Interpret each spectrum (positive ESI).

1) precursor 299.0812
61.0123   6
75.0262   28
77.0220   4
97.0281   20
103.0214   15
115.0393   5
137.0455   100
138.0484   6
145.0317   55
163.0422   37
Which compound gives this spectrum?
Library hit: 5'-Methylthioinosine; C11H14N4O4S; [M+H]+; CSCC1OC(n2cnc3c(=O)[nH]cnc32)C(O)C1O. Elutes at 2.2 min.

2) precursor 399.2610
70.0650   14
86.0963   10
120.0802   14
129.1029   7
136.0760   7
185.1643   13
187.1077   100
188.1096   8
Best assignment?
Ion C19H35N4O5+, likely [M+H]+ of C19H34N4O5; structure open. Class: Polypeptides. (p = 0.94). Elutes at 2.6 min.
Chance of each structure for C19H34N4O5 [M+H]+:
- 0.06 CC(C)CC(N)C(=O)NC(C(=O)N1CCCC1C(=O)NC(C)C(=O)O)C(C)C (in silico)
- 0.04 CCC(C)C(N)C(=O)NC(C(=O)N1CCCC1C(=O)NC(C)C(=O)O)C(C)C (in silico)
- 0.04 CCC(C)C(NC(=O)C(N)C(C)C)C(=O)N1CCCC1C(=O)NC(C)C(=O)O (in silico)
- 0.86 not listed

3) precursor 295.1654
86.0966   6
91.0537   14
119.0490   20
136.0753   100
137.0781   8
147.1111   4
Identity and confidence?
Peaks explained: 136.0753 C8H10NO+, 119.0490 C8H7O+, 91.0537 C7H7+, 86.0966 C5H12N+. C15H22N2O4, seen as [M+H]+. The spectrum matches H-Tyr-Leu-OH, CC(C)CC(NC(=O)C(N)Cc1ccc(O)cc1)C(=O)O (MSI level 2). The spectrum does not separate it from H-Tyr-Ile-OH (CCC(C)C(NC(=O)C(N)Cc1ccc(O)cc1)C(=O)O). Belongs to Organic acids and derivatives > Carboxylic acids and derivatives. Elutes at 2.6 min.

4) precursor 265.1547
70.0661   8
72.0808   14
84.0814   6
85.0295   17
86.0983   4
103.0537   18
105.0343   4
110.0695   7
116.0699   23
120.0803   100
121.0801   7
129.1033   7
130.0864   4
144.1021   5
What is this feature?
Main product ions: 120.0803 C8H10N+, 116.0699 C5H10NO2+, 103.0537 C8H7+. Ion C14H21N2O3+, likely [M+H]+ of C14H20N2O3; structure open. Class: Carboxylic acids and derivatives. (p = 0.95). Elutes at 2.6 min.

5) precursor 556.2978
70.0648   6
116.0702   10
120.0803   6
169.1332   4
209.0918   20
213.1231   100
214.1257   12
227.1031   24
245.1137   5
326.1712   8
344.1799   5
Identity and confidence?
Assigned ions: 227.1031 C10H15N2O4+, 213.1231 C10H17N2O3+. Ion C25H42N5O9+, likely [M+H]+ of C25H41N5O9; structure open. (p = 0.96). Elutes at 2.9 min.
Chance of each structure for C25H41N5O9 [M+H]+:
- 0.21 CC(=O)NC(C(=O)NC(C(=O)NC(C(=O)N1CCCC1C(=O)N1CCCC1C(=O)O)C(C)C)C(C)O)C(C)O (in silico)
- 0.79 not listed

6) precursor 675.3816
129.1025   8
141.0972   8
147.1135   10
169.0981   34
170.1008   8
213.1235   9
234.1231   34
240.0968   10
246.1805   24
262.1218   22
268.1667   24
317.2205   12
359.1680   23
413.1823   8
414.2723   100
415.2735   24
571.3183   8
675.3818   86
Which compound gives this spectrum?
Fragments: 359.1680 C13H23N6O6+, 246.1805 C11H24N3O3+, 234.1231 C12H16N3O2+. Ion C32H51N8O8+, likely [M+H]+ of C32H50N8O8; structure open. (p = 0.93). Elutes at 2.9 min.
Chance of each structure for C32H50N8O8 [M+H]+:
- 0.22 CC(NC(=O)C1CCCN1C(=O)C(Cc1ccccc1)NC(=O)C(N)CC(N)=O)C(=O)NC(C(=O)NC(CCCCN)C(=O)O)C(C)C (in silico)
- 0.78 not listed

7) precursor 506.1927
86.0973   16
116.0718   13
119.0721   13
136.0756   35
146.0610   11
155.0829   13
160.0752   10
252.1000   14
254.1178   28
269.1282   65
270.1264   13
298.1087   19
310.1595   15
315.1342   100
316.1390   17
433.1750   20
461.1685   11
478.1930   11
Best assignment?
Ion C27H28N3O7+, likely [M+H]+ of C27H27N3O7; structure open. Class: Carboxylic acids and derivatives. (p = 0.95). Elutes at 2.9 min.
Chance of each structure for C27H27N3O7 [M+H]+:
- 0.14 NC1Cc2ccc(O)c(c2)Oc2ccc(cc2)CC(C(=O)O)NC(=O)C(Cc2ccc(O)cc2)NC1=O (in silico)
- 0.03 NC1Cc2ccc(cc2)Oc2cc(ccc2O)CC(C(=O)O)N=C(O)C(Cc2ccc(O)cc2)N=C1O (in silico)
- 0.83 not listed

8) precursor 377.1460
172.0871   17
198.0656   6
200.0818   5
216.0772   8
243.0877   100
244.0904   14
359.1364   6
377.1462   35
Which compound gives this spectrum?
Assigned ions: 243.0877 C12H11N4O2+, 198.0656 C11H8N3O+, 172.0871 C10H10N3+. Putatively Riboflavin (C17H20N4O6, [M+H]+): n1(CC(O)C(O)C(O)CO)c2nc(=O)[nH]c(=O)c-2nc2cc(C)c(C)cc21. Belongs to Pteridines and derivatives. Elutes at 3.0 min.

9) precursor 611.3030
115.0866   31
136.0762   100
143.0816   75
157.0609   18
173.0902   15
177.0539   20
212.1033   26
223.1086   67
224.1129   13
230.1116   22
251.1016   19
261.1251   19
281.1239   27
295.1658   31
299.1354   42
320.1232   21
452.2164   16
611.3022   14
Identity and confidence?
Ion C27H43N6O10+, likely [M+H]+ of C27H42N6O10; structure open. (p = 0.93). Elutes at 3.1 min.
Chance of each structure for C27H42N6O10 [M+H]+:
- 0.10 CC(C)CC(NC(=O)C(Cc1ccc(O)cc1)NC(=O)C(CO)NC(=O)C(CO)NC(=O)C(C)NC(=O)C(C)N)C(=O)O (in silico)
- 0.05 CCC(C)C(NC(=O)C(Cc1ccc(O)cc1)NC(=O)C(CO)NC(=O)C(CO)NC(=O)C(C)NC(=O)C(C)N)C(=O)O (in silico)
- 0.85 not listed

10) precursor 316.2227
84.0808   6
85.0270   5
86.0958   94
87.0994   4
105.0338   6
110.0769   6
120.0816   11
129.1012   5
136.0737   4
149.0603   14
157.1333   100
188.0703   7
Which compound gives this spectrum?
Assigned ions: 157.1333 C8H17N2O+, 149.0603 C9H9O2+, 120.0816 C8H10N+, 105.0338 C7H5O+, 86.0958 C5H12N+, 84.0808 C5H10N+. Ion C15H30N3O4+, likely [M+H]+ of C15H29N3O4; structure open. (p = 0.95). Elutes at 3.1 min.
Chance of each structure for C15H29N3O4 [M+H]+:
- 0.08 Ala-Ile-Ile, CCC(C)C(NC(=O)C(NC(=O)C(C)N)C(C)CC)C(=O)O
- 0.06 Ala-Ile-Leu, CCC(C)C(NC(=O)C(C)N)C(=O)NC(CC(C)C)C(=O)O
- 0.05 Ala-Leu-Ile, CCC(C)C(NC(=O)C(CC(C)C)NC(=O)C(C)N)C(=O)O
- 0.03 Ala-Leu-Leu, CC(C)CC(NC(=O)C(CC(C)C)NC(=O)C(C)N)C(=O)O
- 0.78 not listed

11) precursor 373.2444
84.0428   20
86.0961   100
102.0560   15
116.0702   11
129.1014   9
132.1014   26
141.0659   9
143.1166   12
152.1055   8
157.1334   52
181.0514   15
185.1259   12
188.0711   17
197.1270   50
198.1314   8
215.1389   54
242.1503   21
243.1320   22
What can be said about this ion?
Fragments: 242.1503 C11H20N3O3+, 215.1389 C10H19N2O3+, 188.0711 C11H10NO2+, 157.1334 C8H17N2O+, 132.1014 C6H14NO2+, 86.0961 C5H12N+. Ion C17H33N4O5+, likely [M+H]+ of C17H32N4O5; structure open. Class: Polypeptides. (p = 0.93). Elutes at 3.2 min.

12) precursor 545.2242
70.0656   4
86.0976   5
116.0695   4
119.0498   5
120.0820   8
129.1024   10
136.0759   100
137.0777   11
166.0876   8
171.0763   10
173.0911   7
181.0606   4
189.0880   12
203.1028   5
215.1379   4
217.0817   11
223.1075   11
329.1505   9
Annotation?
Ion C26H33N4O9+, likely [M+H]+ of C26H32N4O9; structure open. Class: Polypeptides. (p = 0.97). Elutes at 3.2 min.
Chance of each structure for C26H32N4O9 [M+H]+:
- 0.21 NC(CCC(=O)O)C(=O)NC(CO)C(=O)NC(Cc1ccc(O)cc1)C(=O)NC(Cc1ccccc1)C(=O)O (in silico)
- 0.79 not listed

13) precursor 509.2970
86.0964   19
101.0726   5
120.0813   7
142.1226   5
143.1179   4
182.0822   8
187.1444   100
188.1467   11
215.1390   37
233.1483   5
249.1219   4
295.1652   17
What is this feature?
Ion C25H41N4O7+, likely [M+H]+ of C25H40N4O7; structure open. Class: Polypeptides. (p = 0.97). Elutes at 3.3 min.
Chance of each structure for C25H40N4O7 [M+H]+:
- 0.07 CCC(C)C(NC(=O)C(N)C(C)O)C(=O)NC(CC(C)C)C(=O)NC(Cc1ccc(O)cc1)C(=O)O (in silico)
- 0.04 CC(C)CC(NC(=O)C(CC(C)C)NC(=O)C(N)C(C)O)C(=O)NC(Cc1ccc(O)cc1)C(=O)O (in silico)
- 0.89 not listed

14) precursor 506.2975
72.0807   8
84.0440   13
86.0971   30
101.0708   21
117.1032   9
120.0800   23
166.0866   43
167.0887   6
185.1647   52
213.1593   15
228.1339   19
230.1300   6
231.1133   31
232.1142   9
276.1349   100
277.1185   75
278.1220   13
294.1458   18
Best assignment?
Fragment formulas: 277.1185 C14H17N2O4+, 276.1349 C14H18N3O3+. Ion C25H40N5O6+, likely [M+H]+ of C25H39N5O6; structure open. Class: Polypeptides. (p = 0.97). Elutes at 3.4 min.
Chance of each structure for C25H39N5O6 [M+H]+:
- 0.20 CCC(C)C(N)C(=O)NC(C(=O)NC(CCC(N)=O)C(=O)NC(Cc1ccccc1)C(=O)O)C(C)C (in silico)
- 0.80 not listed

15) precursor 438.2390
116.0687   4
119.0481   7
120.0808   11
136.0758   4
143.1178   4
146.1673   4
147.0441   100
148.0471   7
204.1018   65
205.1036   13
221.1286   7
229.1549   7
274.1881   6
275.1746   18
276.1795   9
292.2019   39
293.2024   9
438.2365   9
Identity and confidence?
Formula C25H31N3O4, ion [M+H]+. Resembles Dicoumaroyl Spermidine (O=C(C=Cc1ccc(O)cc1)NCCCCNCCCNC(=O)C=Cc1ccc(O)cc1) but not peak for peak; possibly an isomer. Elutes at 3.4 min.

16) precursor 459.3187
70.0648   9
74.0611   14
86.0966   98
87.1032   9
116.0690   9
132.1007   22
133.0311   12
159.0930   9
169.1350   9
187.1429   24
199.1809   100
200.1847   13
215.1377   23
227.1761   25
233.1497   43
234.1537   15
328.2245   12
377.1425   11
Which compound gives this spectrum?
Fragments: 233.1497 C10H21N2O4+, 227.1761 C12H23N2O2+, 199.1809 C11H23N2O+, 86.0966 C5H12N+, 70.0648 C4H8N+. Ion C22H43N4O6+, likely [M+H]+ of C22H42N4O6; structure open. Class: Polypeptides. (p = 0.96). Elutes at 3.7 min.

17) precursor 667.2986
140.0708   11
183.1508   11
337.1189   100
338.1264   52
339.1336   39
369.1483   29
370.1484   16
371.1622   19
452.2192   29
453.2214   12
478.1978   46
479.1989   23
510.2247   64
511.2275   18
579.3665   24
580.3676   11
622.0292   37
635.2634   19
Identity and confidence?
Ion C34H43N4O10+, likely [M+H]+ of C34H42N4O10; structure open. Class: Tetrapyrroles and derivatives. (p = 0.91). Elutes at 3.7 min.
Chance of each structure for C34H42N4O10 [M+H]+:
- 0.16 COC(=O)C1C(=O)c2c([nH]c(CC3NC(=O)C(C)=C3CCO)c2C)C1c1[nH]c(CC2NC(=O)C(C(O)CO)=C2C)c(C)c1CCC(=O)O (in silico)
- 0.84 not listed

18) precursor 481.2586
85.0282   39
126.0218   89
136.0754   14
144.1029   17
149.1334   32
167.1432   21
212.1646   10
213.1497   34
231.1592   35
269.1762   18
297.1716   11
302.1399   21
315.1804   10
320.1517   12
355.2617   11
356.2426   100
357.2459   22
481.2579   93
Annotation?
Main product ions: 356.2426 C19H34NO5+, 231.1592 C12H23O4+, 167.1432 C11H19O+, 149.1334 C11H17+, 126.0218 C2H8NO3S+, 85.0282 C4H5O2+. Ion C21H41N2O8S+, likely [M+H]+ of C21H40N2O8S; structure open. Class: Fatty Acyls. (p = 0.93). Elutes at 3.7 min.
Chance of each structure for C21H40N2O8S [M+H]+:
- 0.22 C[N+](C)(C)CC(CC(=O)[O-])OC(=O)CCCCCCCCCCC(=O)NCCS(=O)(=O)O (in silico)
- 0.78 not listed

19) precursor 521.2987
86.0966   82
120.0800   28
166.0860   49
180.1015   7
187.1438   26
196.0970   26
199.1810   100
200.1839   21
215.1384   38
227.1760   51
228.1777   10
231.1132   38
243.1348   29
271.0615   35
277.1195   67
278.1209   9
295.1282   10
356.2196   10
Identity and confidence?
Ion C26H41N4O7+, likely [M+H]+ of C26H40N4O7; structure open. (p = 0.96). Elutes at 3.8 min.
Chance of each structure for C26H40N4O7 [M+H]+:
- 0.11 CCC(C)C(N)C(=O)NC(C(=O)NC(CCC(=O)O)C(=O)NC(Cc1ccccc1)C(=O)O)C(C)CC (in silico)
- 0.04 CCC(C)C(N)C(=O)NC(CC(C)C)C(=O)NC(CCC(=O)O)C(=O)NC(Cc1ccccc1)C(=O)O (in silico)
- 0.04 CCC(C)C(NC(=O)C(N)CC(C)C)C(=O)NC(CCC(=O)O)C(=O)NC(Cc1ccccc1)C(=O)O (in silico)
- 0.81 not listed

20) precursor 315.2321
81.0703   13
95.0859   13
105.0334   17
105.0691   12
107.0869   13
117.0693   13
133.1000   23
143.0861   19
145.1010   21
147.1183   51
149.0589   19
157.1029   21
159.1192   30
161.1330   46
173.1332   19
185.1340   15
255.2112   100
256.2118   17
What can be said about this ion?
Assigned ions: 255.2112 C19H27+, 161.1330 C12H17+, 149.0589 C9H9O2+, 145.1010 C11H13+. Composition C21H31O2+; not identified further. (p = 1.00). Elutes at 3.8 min.
Chance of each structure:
- 0.30 17alpha-hydroxypregnenolone, CC(=O)C1(O)CCC2C3CC=C4CC(O)CCC4(C)C3CCC21C as [M+H-H2O]+
- 0.10 5beta-pregn-11-ene-3,20-dione, CC(=O)C1CCC2C3CCC4CC(=O)CCC4(C)C3C=CC12C as [M+H]+
- 0.60 not listed

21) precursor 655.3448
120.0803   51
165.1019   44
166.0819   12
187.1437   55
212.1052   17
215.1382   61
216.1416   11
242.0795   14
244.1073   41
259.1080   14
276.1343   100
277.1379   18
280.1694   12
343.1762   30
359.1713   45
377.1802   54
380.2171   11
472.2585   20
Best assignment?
Ion C33H47N6O8+, likely [M+H]+ of C33H46N6O8; structure open. Class: Carboxylic acids and derivatives. (p = 0.98). Elutes at 3.9 min.
Chance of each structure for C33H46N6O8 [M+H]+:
- 0.13 CCC(C)C(NC(=O)C(NC(=O)C(CCC(N)=O)NC(=O)C(N)Cc1ccccc1)C(C)O)C(=O)NC(Cc1ccccc1)C(=O)O (in silico)
- 0.08 CC(C)CC(NC(=O)C(NC(=O)C(CCC(N)=O)NC(=O)C(N)Cc1ccccc1)C(C)O)C(=O)NC(Cc1ccccc1)C(=O)O (in silico)
- 0.79 not listed

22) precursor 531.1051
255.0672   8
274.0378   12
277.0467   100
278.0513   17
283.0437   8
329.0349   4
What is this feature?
Composition C30H20NaO8+; not identified further. (p = 0.99). Elutes at 4.0 min.

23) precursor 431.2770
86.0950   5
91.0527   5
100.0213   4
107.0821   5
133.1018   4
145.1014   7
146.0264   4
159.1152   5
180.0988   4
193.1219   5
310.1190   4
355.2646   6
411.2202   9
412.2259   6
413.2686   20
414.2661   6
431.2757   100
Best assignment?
No annotation. Elutes at 4.1 min.

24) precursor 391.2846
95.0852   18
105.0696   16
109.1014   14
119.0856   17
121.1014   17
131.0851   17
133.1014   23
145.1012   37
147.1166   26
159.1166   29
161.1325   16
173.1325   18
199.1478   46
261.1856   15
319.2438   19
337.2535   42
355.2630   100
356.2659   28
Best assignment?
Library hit: cholic acid; C24H40O5; [M+H-H2O]+; CC(CCC(=O)O)C1CCC2C3C(O)CC4CC(O)CCC4(C)C3CC(O)C12C. Elutes at 4.1 min.

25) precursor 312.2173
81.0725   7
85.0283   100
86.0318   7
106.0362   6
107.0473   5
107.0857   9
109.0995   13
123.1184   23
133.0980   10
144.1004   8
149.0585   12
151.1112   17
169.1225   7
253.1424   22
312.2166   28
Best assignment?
Assigned ions: 253.1424 C14H21O4+, 85.0283 C4H5O2+. Fragments are those of a acylcarnitine. Mass fits CAR 10:2, C17H29NO4, as [M+H]+. Elutes at 4.3 min.

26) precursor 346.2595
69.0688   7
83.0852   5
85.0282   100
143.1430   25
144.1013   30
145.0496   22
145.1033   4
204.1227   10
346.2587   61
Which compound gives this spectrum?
acylcarnitine; CAR 11:0;O; C18H35NO5; [M+H]+. The places of the oxygens and of any double bond are not determined. Elutes at 4.4 min.

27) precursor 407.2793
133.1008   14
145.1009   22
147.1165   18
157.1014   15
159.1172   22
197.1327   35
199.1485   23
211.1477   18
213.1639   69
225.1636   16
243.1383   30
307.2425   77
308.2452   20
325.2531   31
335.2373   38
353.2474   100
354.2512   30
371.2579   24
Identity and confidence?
Fragments: 353.2474 C24H33O2+, 307.2425 C23H31+, 213.1639 C16H21+. Level 2: 3-alpha-7-beta-12-keto | C24H38O5 | [M+H]+ | C12CC(O)CCC1(C)C1CC(=O)C3(C)C(C(C)CCC(=O)O)CCC3C1C(O)C2. Elutes at 4.5 min.

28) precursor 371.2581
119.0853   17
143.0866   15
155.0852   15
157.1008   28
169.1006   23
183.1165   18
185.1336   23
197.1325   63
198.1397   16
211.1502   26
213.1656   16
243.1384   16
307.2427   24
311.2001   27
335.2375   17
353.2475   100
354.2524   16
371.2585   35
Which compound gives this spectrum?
Fragment formulas: 353.2475 C24H33O2+, 311.2001 C21H27O2+, 197.1325 C15H17+, 157.1008 C12H13+. Composition C24H35O3+; not identified further. Class: Steroids and steroid derivatives. May be an in-source fragment. (p = 1.00). Elutes at 4.5 min.

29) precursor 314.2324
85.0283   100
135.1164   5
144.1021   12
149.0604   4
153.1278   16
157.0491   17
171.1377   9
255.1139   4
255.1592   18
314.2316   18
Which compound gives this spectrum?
acylcarnitine; CAR 10:1; C17H31NO4; [M+H]+. Elutes at 4.6 min.

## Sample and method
Source: Acinonyx jubatus
MS platform: maXis
Study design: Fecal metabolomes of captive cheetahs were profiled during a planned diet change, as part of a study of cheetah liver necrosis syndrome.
Material: feces
Method: C18 UHPLC, maXis Q-TOF, positive mode
Treatment: beef-only diet
Extract: 50% methanol
Project: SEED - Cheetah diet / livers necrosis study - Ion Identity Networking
Keywords: cheetah, liver, diet, food, fecal
